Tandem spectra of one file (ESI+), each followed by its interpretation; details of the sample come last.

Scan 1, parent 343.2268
67.0544 15 C5H7+
81.0700 9 C6H9+
95.0492 18 C6H7O+
109.1013 100 C8H13+
123.0442 19 C7H7O2+
145.1013 11 C11H13+
147.1169 13 C11H15+
155.0704 15 C8H11O3+
187.1484 11 C14H19+
189.1639 13 C14H21+
261.1489 10 C16H21O3+ (loss of C6H10)
293.1903 11 C21H25O+ (loss of CH6O2)
311.2007 10 C21H27O2+ (loss of CH4O)
343.2268 37 precursor
Assignment: The ion is C22H31O3+. Retention 411 s.

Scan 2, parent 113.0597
53.0026 2
67.0543 2
68.0497 3
69.0336 66 C4H5O+ (loss of C2H4O)
69.0700 3 C5H9+ (loss of CO2)
70.0288 5
70.0369 2
79.0543 4
95.0490 2
96.0080 3
96.0808 5
113.0598 100 precursor
Assignment: The ion is C6H9O2+. Retention 411 s.
Structure candidates for C6H10O3 [M+H-H2O]+, most likely first: (Hydroxyethyl)methacrylate, C=C(C)C(=O)OCCO (39%); other (61%)

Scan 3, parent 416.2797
58.0654 12
119.0857 12 C9H11+
156.1020 29 C8H14NO2+
161.1325 19 C12H17+
168.1019 27 C9H14NO2+
182.1177 11 C10H16NO2+
200.0919 96 C9H14NO4+
271.2057 12
273.2214 13
326.2115 13 C21H28NO2+ (loss of C4H10O2)
344.2221 13 C21H30NO3+ (loss of C4H8O)
380.2588 20 C25H34NO2+ (loss of 2 H2O)
398.2691 100 C25H36NO3+ (loss of H2O)
399.2727 17
Assignment: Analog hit: a known compound | CCC(C)c1c(O)c(C(=O)C2C3C(C)CC(C)CC3C=CC2C2(C)OC2C)c(O)n1C | [M+H]+ | delta -14.0157 | -CH2. (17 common, 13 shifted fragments) So [M+H]+ of C25H37NO4. Reads as one CH2 fewer (demethylated form or lower homolog). The scaffold is a hypothesis. Retention 413 s.

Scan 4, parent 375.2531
69.0700 42 C5H9+
95.0856 42 C7H11+
109.1012 97 C8H13+
119.0856 38 C9H11+
123.0441 52 C7H7O2+
125.0598 38 C7H9O2+
145.1013 36 C11H13+
153.0547 74 C8H9O3+
189.1639 100 C14H21+
201.1639 36 C15H21+
293.1905 39 C21H25O+ (loss of C2H10O3)
311.2005 44 C21H27O2+ (loss of C2H8O2)
325.2161 46 C22H29O2+ (loss of CH6O2)
343.2267 37 C22H31O3+ (loss of CH4O)
Assignment: The ion is C23H35O4+. Likely class: Prenol lipids. Retention 413 s.

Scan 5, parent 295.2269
67.0544 21 C5H7+
69.0700 22 C5H9+
81.0700 26 C6H9+
83.0856 21 C6H11+
93.0700 25 C7H9+
95.0492 19 C6H7O+
107.0856 20 C8H11+
109.0649 25 C7H9O+
133.1013 17 C10H13+
137.0599 24 C8H9O2+
151.1119 33 C10H15O+
161.1325 16 C12H17+
167.1432 21 C11H19O+
277.2164 100 C18H29O2+ (loss of H2O)
Assignment: Likely formula C18H30O3 ([M+H]+, ion C18H31O3+). Retention 413 s.

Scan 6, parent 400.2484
81.0700 15 C6H9+
84.0445 15 C4H6NO+
95.0856 9 C7H11+
105.0700 22 C8H9+
107.0856 20 C8H11+
145.1013 29 C11H13+
159.1169 14 C12H15+
178.0863 15 C10H12NO2+
188.0556 13
196.0970 36 C10H14NO3+
201.1640 100 C15H21+
202.1674 10
382.2371 20 C24H32NO3+ (loss of H2O)
400.2477 39 precursor
Assignment: C24H33NO4, [M+H]+: Altersetin or an isomer (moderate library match). CC=CC=CC1C=CC2CC(C)CCC2C1(C)C(O)=C1C(=O)C(C(C)O)N=C1O Alternative with the same formula: CC=CC=CC1C=CC2CC(C)CCC2C1(C)C(=O)c1c(O)[nH]c(C(C)O)c1O. Retention 414 s.

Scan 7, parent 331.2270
81.0700 28 C6H9+
95.0492 39 C6H7O+
95.0856 34 C7H11+
107.0856 28 C8H11+
109.1013 100 C8H13+
121.1013 30 C9H13+
123.0442 41 C7H7O2+
135.1169 38 C10H15+
141.0547 45 C7H9O3+
189.1640 25 C14H21+
191.1796 34 C14H23+
295.2056 35 C21H27O+ (loss of 2 H2O)
313.2162 45 C21H29O2+ (loss of H2O)
331.2271 78 precursor
Assignment: Likely formula C21H30O3 ([M+H]+, ion C21H31O3+). Retention 415 s.

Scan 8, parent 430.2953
161.1326 10 C12H17+
170.1177 30 C9H16NO2+
182.1178 25 C10H16NO2+
196.0969 8 C10H14NO3+
214.1075 100 C10H16NO4+
215.1110 8
271.2060 10
316.2271 7 C20H30NO2+
340.2270 11 C22H30NO2+ (loss of C4H10O2)
358.2378 11 C22H32NO3+ (loss of C4H8O)
394.2741 17 C26H36NO2+ (loss of 2 H2O)
412.2847 78 C26H38NO3+ (loss of H2O)
413.2883 15
430.2953 10 precursor
Assignment: Level 2: C26H39NO4 | [M+H]+ | CCC(C)c1c(O)c(C(=O)C2C3C(C)CC(C)CC3C=CC2C2(C)OC2C)c(O)n1C Isomers are not excluded. Retention 416 s.

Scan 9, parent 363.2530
69.0701 44 C5H9+
81.0700 100 C6H9+
95.0856 74 C7H11+
107.0856 24 C8H11+
109.1013 52 C8H13+
111.0442 25 C6H7O2+
121.1013 28 C9H13+
123.0441 41 C7H7O2+
123.1169 31 C9H15+
135.1170 39 C10H15+
191.1796 24 C14H23+
313.2164 44 C21H29O2+ (loss of CH6O2)
345.2423 30 C22H33O3+ (loss of H2O)
363.2534 77 precursor
Assignment: The ion is C22H35O4+. Likely class: Prenol lipids. Retention 418 s.

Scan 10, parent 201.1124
57.0702 17 C4H9+
79.0544 29 C6H7+
93.0700 30 C7H9+
109.1013 21 C8H13+ (loss of C2H4O4)
119.0856 30 C9H11+ (loss of CH6O4)
121.1013 21 C9H13+ (loss of CH4O4)
137.0962 28 C9H13O+ (loss of CH2O2 + H2O)
145.1013 16
147.0806 26 C10H11O+ (loss of 3 H2O)
155.0963 19
157.0582 32
165.0912 100 C10H13O2+ (loss of 2 H2O)
183.1029 57
201.1110 53 precursor
Assignment: Likely formula C10H16O4 ([M+H]+, ion C10H17O4+). Retention 419 s.

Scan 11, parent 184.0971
81.0700 14 C6H9+
93.0700 4 C7H9+ (loss of C2H5NO3)
97.0649 5 C6H9O+ (loss of C3H5NO2)
121.1013 14
123.1169 5
125.0598 29 C7H9O2+ (loss of C2H5NO)
139.0755 38 C8H11O2+ (loss of CH3NO)
141.0547 5 C7H9O3+ (loss of C2H5N)
142.0497 4 C6H8NO3+ (loss of C3H6)
157.0861 5 C8H13O3+ (loss of HCN)
166.0862 10 C9H12NO2+ (loss of H2O)
167.0704 22 C9H11O3+ (loss of NH3)
167.1067 10
184.0969 100 precursor
Assignment: Likely formula C9H13NO3 ([M+H]+, ion C9H14NO3+). Retention 419 s.
Structure candidates for C9H13NO3 [M+H]+, most likely first: 3-Aipta, CC(=O)C1=C(O)C(C(C)C)NC1=O (20%); other (80%)

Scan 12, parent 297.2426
67.0544 19 C5H7+
71.0857 93 C5H11+
81.0700 40 C6H9+
95.0856 34 C7H11+
99.0805 100 C6H11O+
109.1013 17 C8H13+
121.1013 14 C9H13+
147.1170 50 C11H15+
153.1275 12 C10H17O+
163.1483 18 C12H19+
165.1275 21 C11H17O+
243.2110 17 C18H27+ (loss of 3 H2O)
261.2216 24 C18H29O+ (loss of 2 H2O)
279.2321 85 C18H31O2+ (loss of H2O)
Assignment: The ion is C18H33O3+. Retention 419 s.

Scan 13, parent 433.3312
85.0649 6 C5H9O+
113.0598 7 C6H9O2+
119.0856 8 C9H11+
147.1170 7 C11H15+
161.1326 12 C12H17+
255.2109 73 C19H27+
256.2144 10
273.2215 100 C19H29O+
274.2249 12
357.2787 8 C24H37O2+ (loss of C3H8O2)
414.2922 7
415.3223 32 C27H43O3+ (loss of H2O)
416.3248 7
433.3317 27 precursor
Assignment: The ion is C27H45O4+. Retention 420 s.

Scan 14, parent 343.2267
67.0544 13 C5H7+
95.0491 19 C6H7O+
109.1012 100 C8H13+
123.0440 20 C7H7O2+
145.1012 10 C11H13+
147.1168 12 C11H15+
155.0702 15 C8H11O3+
187.1481 11 C14H19+
189.1638 12 C14H21+
261.1484 10 C16H21O3+ (loss of C6H10)
293.1898 9 C21H25O+ (loss of CH6O2)
311.2003 10 C21H27O2+ (loss of CH4O)
325.2160 9 C22H29O2+ (loss of H2O)
343.2265 36 precursor
Assignment: The ion is C22H31O3+. Retention 422 s.

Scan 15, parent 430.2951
161.1326 10 C12H17+
170.1177 25 C9H16NO2+
182.1178 24 C10H16NO2+
196.0969 9 C10H14NO3+
196.1335 10 C11H18NO2+
214.1075 100 C10H16NO4+
215.1109 7
316.2270 6 C20H30NO2+
340.2270 10 C22H30NO2+ (loss of C4H10O2)
358.2380 9 C22H32NO3+ (loss of C4H8O)
394.2742 15 C26H36NO2+ (loss of 2 H2O)
412.2847 65 C26H38NO3+ (loss of H2O)
413.2881 12
430.2954 9 precursor
Assignment: C26H39NO4, [M+H]+, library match (level 2). SMILES CCC(C)c1c(O)c(C(=O)C2C3C(C)CC(C)CC3C=CC2C2(C)OC2C)c(O)n1C. Retention 426 s.

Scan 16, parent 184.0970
67.0544 5 C5H7+
81.0699 15 C6H9+
93.0700 4 C7H9+ (loss of C2H5NO3)
121.1012 15
123.1168 5
125.0598 29 C7H9O2+ (loss of C2H5NO)
139.0754 38 C8H11O2+ (loss of CH3NO)
141.0545 5 C7H9O3+ (loss of C2H5N)
142.0496 5 C6H8NO3+ (loss of C3H6)
157.0860 5 C8H13O3+ (loss of HCN)
166.0861 10 C9H12NO2+ (loss of H2O)
167.0703 22 C9H11O3+ (loss of NH3)
167.1066 10
184.0968 100 precursor
Assignment: Likely formula C9H13NO3 ([M+H]+, ion C9H14NO3+). Retention 430 s.
Structure candidates for C9H13NO3 [M+H]+, most likely first: 3-Aipta, CC(=O)C1=C(O)C(C(C)C)NC1=O (20%); other (80%)

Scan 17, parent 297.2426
67.0544 47 C5H7+
69.0700 45 C5H9+
71.0856 53 C5H11+
81.0700 81 C6H9+
83.0856 49 C6H11+
95.0856 80 C7H11+
99.0805 52 C6H11O+
107.0856 42 C8H11+
109.1012 53 C8H13+
121.1013 58 C9H13+
135.1169 55 C10H15+
233.2265 47 C17H29+ (loss of CH2O2 + H2O)
261.2216 42 C18H29O+ (loss of 2 H2O)
279.2320 100 C18H31O2+ (loss of H2O)
Assignment: The ion is C18H33O3+. Retention 430 s.

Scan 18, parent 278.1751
67.0544 9 C5H7+
81.0699 12 C6H9+
93.0700 5 C7H9+
95.0856 12 C7H11+
109.1012 8 C8H13+
121.1013 5 C9H13+
123.1169 5 C9H15+
135.1169 4 C10H15+
140.0342 14 C6H6NO3+
149.0234 20 C8H5O3+
154.0499 5 C7H8NO3+
219.0656 6
261.2213 5
278.1751 100 precursor
Assignment: Likely formula C16H23NO3 ([M+H]+, ion C16H24NO3+). Retention 430 s.
Structure candidates for C16H23NO3 [M+H]+, most likely first: Cordypyridone B, C=CC1(C)CC(C)CC(C)C1c1c(O)ccn(O)c1=O (18%); CC1CC(C)C2c3c(ccn(O)c3=O)OC(C)C2(C)C1 (8%); Asperpyridone A, COn1ccc2c(c1=O)C1C(C)CC(C)CC1C(C)O2 (4%); Hypocrellutin A, CC1CC(C)C2c3c(ccn(O)c3=O)OC(C)(C1)C2C (4%); Methyl pyridoxatin, C=CC1CC(C)CC(C)C1c1c(O)ccn(OC)c1=O (3%); other (63%)

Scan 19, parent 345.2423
60.0447 51
81.0700 36 C6H9+
95.0492 78 C6H7O+
95.0856 41 C7H11+
109.1013 100 C8H13+
123.0441 78 C7H7O2+
135.1169 30 C10H15+
155.0703 63 C8H11O3+
191.1796 40 C14H23+
266.2844 31
295.2057 36 C21H27O+ (loss of CH6O2)
326.3053 95
327.3086 31
345.2425 50 precursor
Assignment: The ion is C22H33O3+. Retention 433 s.

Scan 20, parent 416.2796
58.0654 16
119.0856 11 C9H11+
156.1020 30 C8H14NO2+
161.1326 14 C12H17+
168.1020 27 C9H14NO2+
182.1178 11 C10H16NO2+
200.0919 98 C9H14NO4+
214.1074 11 C10H16NO4+
326.2114 14 C21H28NO2+ (loss of C4H10O2)
344.2220 15 C21H30NO3+ (loss of C4H8O)
380.2587 20 C25H34NO2+ (loss of 2 H2O)
398.2690 100 C25H36NO3+ (loss of H2O)
399.2727 17
416.2816 13 precursor
Assignment: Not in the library, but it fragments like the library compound (CCC(C)c1c(O)c(C(=O)C2C3C(C)CC(C)CC3C=CC2C2(C)OC2C)c(O)n1C) offset by -14.0157 = -CH2. (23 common, 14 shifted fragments) Ion C25H38NO4+, neutral C25H37NO4. Suggests one CH2 fewer (demethylated form or lower homolog). The link is tentative. Retention 434 s.

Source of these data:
Organism: Alternaria
Instrument: Q Exactive
Preparation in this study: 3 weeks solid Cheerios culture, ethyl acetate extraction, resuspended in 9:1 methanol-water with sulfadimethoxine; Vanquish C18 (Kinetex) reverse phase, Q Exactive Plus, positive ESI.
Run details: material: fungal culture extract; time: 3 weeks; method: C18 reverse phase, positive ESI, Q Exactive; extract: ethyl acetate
Title: Chemical and Genetic Fungal Diversity
Tags: LCMS, ALTERNARIA
MassIVE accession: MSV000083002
